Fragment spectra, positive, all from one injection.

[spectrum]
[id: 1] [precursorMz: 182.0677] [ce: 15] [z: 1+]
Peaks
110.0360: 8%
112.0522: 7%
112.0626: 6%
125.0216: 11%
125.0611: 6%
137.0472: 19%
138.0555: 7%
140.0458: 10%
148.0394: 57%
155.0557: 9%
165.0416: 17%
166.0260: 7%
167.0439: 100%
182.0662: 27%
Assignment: Ion C6H8N5O2+, likely [M+H]+ of C6H7N5O2; structure open. Retention time: 88 s.
Fragment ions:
  137.0472 C5H5N4O+ (loss of CH3NO)
  140.0458 C5H6N3O2+ (loss of CH2N2)
  155.0557 C5H7N4O2+ (loss of HCN)
  165.0416 C6H5N4O2+ (loss of NH3)
  182.0662 C6H8N5O2+ (precursor)
Ranked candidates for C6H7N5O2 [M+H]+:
  2-amino-8-methoxy-1,7-dihydropurin-6-one, COc1nc2nc(N)[nH]c(=O)c2[nH]1 (0.07)
  2-imino-7-methyl-3H-purine-6,8-diol, Cn1c(=O)[nH]c2[nH]c(N)nc(=O)c21 (0.03)
  something else (0.90)

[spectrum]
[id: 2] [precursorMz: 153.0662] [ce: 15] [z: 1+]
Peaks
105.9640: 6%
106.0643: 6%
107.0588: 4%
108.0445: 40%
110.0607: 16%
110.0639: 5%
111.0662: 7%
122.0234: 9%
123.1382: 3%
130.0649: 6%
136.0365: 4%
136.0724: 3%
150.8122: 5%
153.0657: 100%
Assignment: Ion formula C7H9N2O2+; adduct and structure open. Retention time: 91 s.
Fragment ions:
  108.0445 C6H6NO+ (loss of CH3NO)
  110.0607 C6H8NO+ (loss of HNCO)
  122.0234 C6H4NO2+ (loss of CH5N)
  153.0657 C7H9N2O2+ (precursor)
Ranked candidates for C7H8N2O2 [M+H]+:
  N1-Methyl-2-pyridone-5-carboxamide, Cn1cc(C(N)=O)ccc1=O (0.17)
  something else (0.83)

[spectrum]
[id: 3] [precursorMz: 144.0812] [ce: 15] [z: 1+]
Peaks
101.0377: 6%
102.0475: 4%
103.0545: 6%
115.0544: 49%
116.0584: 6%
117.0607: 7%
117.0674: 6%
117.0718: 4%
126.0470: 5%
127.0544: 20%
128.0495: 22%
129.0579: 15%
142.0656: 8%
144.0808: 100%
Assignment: Ion formula C10H10N+; adduct and structure open. Retention time: 135 s.
Fragment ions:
  101.0377 C8H5+ (loss of C2H5N)
  103.0545 C8H7+ (loss of C2H3N)
  115.0544 C9H7+ (loss of CH3N)
  127.0544 C10H7+ (loss of NH3)
  128.0495 C9H6N+ (loss of CH4)
  144.0808 C10H10N+ (precursor)

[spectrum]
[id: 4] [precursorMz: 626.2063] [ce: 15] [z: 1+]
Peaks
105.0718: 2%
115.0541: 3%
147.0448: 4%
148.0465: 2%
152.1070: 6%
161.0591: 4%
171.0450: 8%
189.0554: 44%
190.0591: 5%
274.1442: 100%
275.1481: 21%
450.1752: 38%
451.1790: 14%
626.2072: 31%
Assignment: Ion C28H36NO15+, likely [M+H]+ of C28H35NO15; structure open. Retention time: 194 s.
Fragment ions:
  147.0448 C9H7O2+
  152.1070 C9H14NO+
  161.0591 C10H9O2+
  171.0450 C11H7O2+
  189.0554 C11H9O3+
  274.1442 C16H20NO3+
  450.1752 C22H28NO9+
  626.2072 C28H36NO15+ (precursor)

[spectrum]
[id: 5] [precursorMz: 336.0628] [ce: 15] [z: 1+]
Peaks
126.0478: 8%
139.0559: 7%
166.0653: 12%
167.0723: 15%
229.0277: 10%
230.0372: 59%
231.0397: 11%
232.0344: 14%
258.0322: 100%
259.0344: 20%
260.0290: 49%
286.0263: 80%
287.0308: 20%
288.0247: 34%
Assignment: Ion formula C16H15ClNO5+; adduct and structure open. Retention time: 294 s.
Fragment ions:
  166.0653 C12H8N+
  229.0277 C10H10ClO4+
  230.0372 C13H9ClNO+
  258.0322 C14H9ClNO2+ (loss of C2H6O3)
  286.0263 C15H9ClNO3+ (loss of CH6O2)

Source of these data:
MS platform: Waters SYNAPT G2-S
